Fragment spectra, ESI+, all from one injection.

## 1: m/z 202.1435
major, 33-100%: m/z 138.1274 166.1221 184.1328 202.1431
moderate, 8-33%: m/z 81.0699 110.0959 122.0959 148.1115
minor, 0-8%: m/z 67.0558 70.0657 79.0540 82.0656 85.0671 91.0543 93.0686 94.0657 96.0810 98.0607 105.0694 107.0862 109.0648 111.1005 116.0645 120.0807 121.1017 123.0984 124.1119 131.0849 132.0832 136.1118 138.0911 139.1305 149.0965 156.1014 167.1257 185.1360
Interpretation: Ion C10H20NO3+, likely [M+H]+ of C10H19NO3; structure open. Confidence 0.96. Eluted at 0.4 min.
Annotated peaks: 81.0699 C6H9+; 107.0862 C8H11+ (loss of C2H9NO3); 110.0959 C7H12N+ (loss of C3H8O3); 122.0959 C8H12N+ (loss of C2H8O3); 136.1118 C9H14N+ (loss of CH6O3); 138.0911 C8H12NO+ (loss of C2H8O2); 138.1274 C9H16N+ (loss of CH2O2 + H2O); 148.1115 C10H14N+ (loss of 3 H2O); 166.1221 C10H16NO+ (loss of 2 H2O); 184.1328 C10H18NO2+ (loss of H2O); 202.1431 C10H20NO3+ precursor

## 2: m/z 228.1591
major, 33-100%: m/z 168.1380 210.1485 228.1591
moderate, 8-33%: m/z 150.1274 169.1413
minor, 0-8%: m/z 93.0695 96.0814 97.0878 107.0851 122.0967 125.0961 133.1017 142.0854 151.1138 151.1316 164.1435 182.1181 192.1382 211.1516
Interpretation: Ion C12H22NO3+, likely [M+H]+ of C12H21NO3; structure open. Confidence 0.99. Eluted at 0.4 min.
Annotated peaks: 142.0854 C7H12NO2+ (loss of C5H10O); 150.1274 C10H16N+ (loss of C2H6O3); 168.1380 C10H18NO+ (loss of C2H4O2); 210.1485 C12H20NO2+ (loss of H2O); 228.1591 C12H22NO3+ precursor

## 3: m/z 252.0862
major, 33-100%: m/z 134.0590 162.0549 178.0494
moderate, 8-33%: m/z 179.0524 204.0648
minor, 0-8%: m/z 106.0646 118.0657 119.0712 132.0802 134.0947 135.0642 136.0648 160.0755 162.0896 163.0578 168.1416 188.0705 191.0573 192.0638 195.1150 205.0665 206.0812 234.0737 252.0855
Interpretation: Ion C12H14NO5+, likely [M+H]+ of C12H13NO5; structure open. Confidence 0.83. Eluted at 0.4 min.
Annotated peaks: 134.0590 C8H8NO+; 162.0549 C9H8NO2+ (loss of C3H6O3); 178.0494 C9H8NO3+ (loss of C3H6O2); 204.0648 C11H10NO3+ (loss of CH4O2); 252.0855 C12H14NO5+ precursor

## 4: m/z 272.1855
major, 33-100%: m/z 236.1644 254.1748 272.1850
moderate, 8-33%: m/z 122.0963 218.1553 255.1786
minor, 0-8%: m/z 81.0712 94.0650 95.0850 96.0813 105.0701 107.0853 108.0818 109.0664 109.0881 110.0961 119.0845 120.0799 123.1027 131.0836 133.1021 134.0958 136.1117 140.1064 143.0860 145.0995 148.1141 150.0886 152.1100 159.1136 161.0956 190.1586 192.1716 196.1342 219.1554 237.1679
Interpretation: The ion is C14H26NO4+. Confidence 0.98. Eluted at 0.5 min.
Annotated peaks: 94.0650 C6H8N+; 96.0813 C6H10N+; 119.0845 C9H11+; 122.0963 C8H12N+; 134.0958 C9H12N+; 140.1064 C8H14NO+; 161.0956 C11H13O+; 236.1644 C14H22NO2+ (loss of 2 H2O); 254.1748 C14H24NO3+ (loss of H2O); 272.1850 C14H26NO4+ precursor

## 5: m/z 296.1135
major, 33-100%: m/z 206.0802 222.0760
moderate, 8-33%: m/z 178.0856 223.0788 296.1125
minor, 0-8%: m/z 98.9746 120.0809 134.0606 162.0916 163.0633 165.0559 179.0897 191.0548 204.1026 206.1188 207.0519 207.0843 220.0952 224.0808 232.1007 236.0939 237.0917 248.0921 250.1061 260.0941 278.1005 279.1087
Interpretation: Ion C14H18NO6+, likely [M+H]+ of C14H17NO6; structure open. Confidence 0.87. Eluted at 0.5 min.
Annotated peaks: 178.0856 C10H12NO2+; 206.0802 C11H12NO3+ (loss of C3H6O3); 222.0760 C11H12NO4+ (loss of C3H6O2); 248.0921 C13H14NO4+ (loss of CH4O2); 278.1005 C14H16NO5+ (loss of H2O); 296.1125 C14H18NO6+ precursor

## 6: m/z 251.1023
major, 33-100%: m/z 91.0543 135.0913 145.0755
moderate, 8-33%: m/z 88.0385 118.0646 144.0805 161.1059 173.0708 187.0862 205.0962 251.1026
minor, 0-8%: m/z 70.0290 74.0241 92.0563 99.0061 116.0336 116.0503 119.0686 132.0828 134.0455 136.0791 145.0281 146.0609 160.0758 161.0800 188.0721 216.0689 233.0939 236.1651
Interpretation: Ion C12H15N2O4+, likely [M+H]+ of C12H14N2O4; structure open. Class: Carboxylic acids and derivatives. Confidence 0.99. Eluted at 0.6 min.
Annotated peaks: 74.0241 C2H4NO2+; 88.0385 C3H6NO2+; 91.0543 C7H7+; 116.0336 C4H6NO3+; 118.0646 C8H8N+; 134.0455 C4H8NO4+; 135.0913 C8H11N2+; 144.0805 C10H10N+; 145.0281 C9H5O2+; 145.0755 C9H9N2+; 161.1059 C10H13N2+ (loss of C2H2O4); 173.0708 C10H9N2O+ (loss of C2H6O3); 187.0862 C11H11N2O+ (loss of CH2O2 + H2O); 205.0962 C11H13N2O2+ (loss of CH2O2); 251.1026 C12H15N2O4+ precursor
Structure candidates for C12H14N2O4 [M+H]+, most likely first: NC(Cc1ccccc1)=NC(CC(=O)O)C(=O)O (in silico), p=0.23; something else, p=0.77

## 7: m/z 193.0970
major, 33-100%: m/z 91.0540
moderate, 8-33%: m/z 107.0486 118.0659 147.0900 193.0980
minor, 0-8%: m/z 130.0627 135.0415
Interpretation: Ion C10H13N2O2+, likely [M+H]+ of C10H12N2O2; structure open. Confidence 0.94. Eluted at 0.7 min.
Annotated peaks: 91.0540 C7H7+; 107.0486 C7H7O+ (loss of C3H6N2O); 193.0980 C10H13N2O2+ precursor

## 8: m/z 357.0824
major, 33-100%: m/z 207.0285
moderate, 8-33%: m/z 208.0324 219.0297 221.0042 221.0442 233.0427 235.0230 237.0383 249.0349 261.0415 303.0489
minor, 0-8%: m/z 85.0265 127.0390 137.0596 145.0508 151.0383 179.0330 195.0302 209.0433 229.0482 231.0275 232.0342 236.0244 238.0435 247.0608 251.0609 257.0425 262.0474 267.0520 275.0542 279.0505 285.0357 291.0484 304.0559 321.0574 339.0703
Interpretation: Ion C15H17O10+, likely [M+H]+ of C15H16O10; structure open. Confidence 0.98. Eluted at 0.7 min.
Annotated peaks: 151.0383 C8H7O3+; 207.0285 C10H7O5+; 209.0433 C10H9O5+; 219.0297 C11H7O5+; 221.0442 C11H9O5+; 231.0275 C12H7O5+; 233.0427 C12H9O5+; 235.0230 C11H7O6+; 237.0383 C11H9O6+; 275.0542 C14H11O6+ (loss of CH6O4); 279.0505 C13H11O7+ (loss of C2H6O3); 291.0484 C14H11O7+ (loss of CH6O3); 303.0489 C15H11O7+ (loss of 3 H2O); 339.0703 C15H15O9+ (loss of H2O)

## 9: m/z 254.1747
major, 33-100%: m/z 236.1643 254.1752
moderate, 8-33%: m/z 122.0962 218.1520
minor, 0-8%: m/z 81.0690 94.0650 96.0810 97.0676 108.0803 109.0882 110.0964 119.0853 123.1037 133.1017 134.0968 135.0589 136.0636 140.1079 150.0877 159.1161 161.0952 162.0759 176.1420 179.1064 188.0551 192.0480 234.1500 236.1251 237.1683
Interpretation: The ion is C14H24NO3+. Confidence 0.99. Eluted at 0.7 min.
Annotated peaks: 81.0690 C6H9+; 94.0650 C6H8N+; 96.0810 C6H10N+; 108.0803 C7H10N+; 119.0853 C9H11+; 122.0962 C8H12N+; 134.0968 C9H12N+; 159.1161 C12H15+ (loss of C2H9NO3); 161.0952 C11H13O+ (loss of C3H11NO2); 176.1420 C12H18N+ (loss of C2H6O3); 218.1520 C14H20NO+ (loss of 2 H2O); 236.1643 C14H22NO2+ (loss of H2O); 254.1752 C14H24NO3+ precursor

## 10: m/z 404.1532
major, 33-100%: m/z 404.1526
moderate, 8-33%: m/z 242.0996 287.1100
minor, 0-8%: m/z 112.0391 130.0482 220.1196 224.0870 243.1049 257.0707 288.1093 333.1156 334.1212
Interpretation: Ion C15H27NNaO10+, likely [M+Na]+ of C15H27NO10; structure open. Confidence 0.92. Eluted at 0.7 min.
Annotated peaks: 112.0391 C5H6NO2+; 130.0482 C3H9NNaO3+; 242.0996 C9H17NNaO5+; 404.1526 C15H27NNaO10+ precursor
Structure candidates for C15H27NO10 [M+Na]+, most likely first: CC(C)(COC1OC(CO)C(O)C(O)C1O)C(O)C(=O)NCCC(=O)O, p=0.19; something else, p=0.81

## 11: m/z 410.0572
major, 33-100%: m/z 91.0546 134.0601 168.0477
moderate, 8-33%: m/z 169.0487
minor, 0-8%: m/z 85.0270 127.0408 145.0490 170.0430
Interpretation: [M+H]+ of Benzyl glucosinolate (C14H19NO9S2); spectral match. O=S(=O)(O)ON=C(Cc1ccccc1)SC1OC(CO)C(O)C(O)C1O Isomers are not excluded. Eluted at 0.8 min.
Annotated peaks: 91.0546 C7H7+ benzyl/tropylium; 134.0601 C8H8NO+; 145.0490 C6H9O4+; 168.0477 C8H10NOS+

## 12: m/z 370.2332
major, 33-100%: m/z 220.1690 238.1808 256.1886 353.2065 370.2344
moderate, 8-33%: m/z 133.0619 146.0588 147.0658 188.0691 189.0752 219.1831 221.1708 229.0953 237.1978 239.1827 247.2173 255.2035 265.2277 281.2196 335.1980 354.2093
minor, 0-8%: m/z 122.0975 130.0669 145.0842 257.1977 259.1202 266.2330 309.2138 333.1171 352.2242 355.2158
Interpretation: Ion C18H32N3O5+, likely [M+H]+ of C18H31N3O5; structure open. Confidence 0.71. Eluted at 0.9 min.
Annotated peaks: 146.0588 C9H8NO+; 147.0658 C6H11O4+; 188.0691 C11H10NO2+; 189.0752 C8H13O5+; 220.1690 C14H22NO+; 238.1808 C14H24NO2+; 247.2173 C16H27N2+; 256.1886 C14H26NO3+; 265.2277 C16H29N2O+; 335.1980 C18H27N2O4+ (loss of H2O + NH3); 352.2242 C18H30N3O4+ (loss of H2O); 353.2065 C18H29N2O5+ (loss of NH3); 370.2344 C18H32N3O5+ precursor

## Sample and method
Source given for the study: food metagenome
MS platform: maXis
Run details: setting: solid material, frozen; material: Papaya_raw; method: C18 reverse phase UHPLC, ESI positive, Bruker maXis impact HD; extract: ethanol-water (19:1); food category: food_source_plant
Title: GFOP - Food - Beverage - Data set 1
Repository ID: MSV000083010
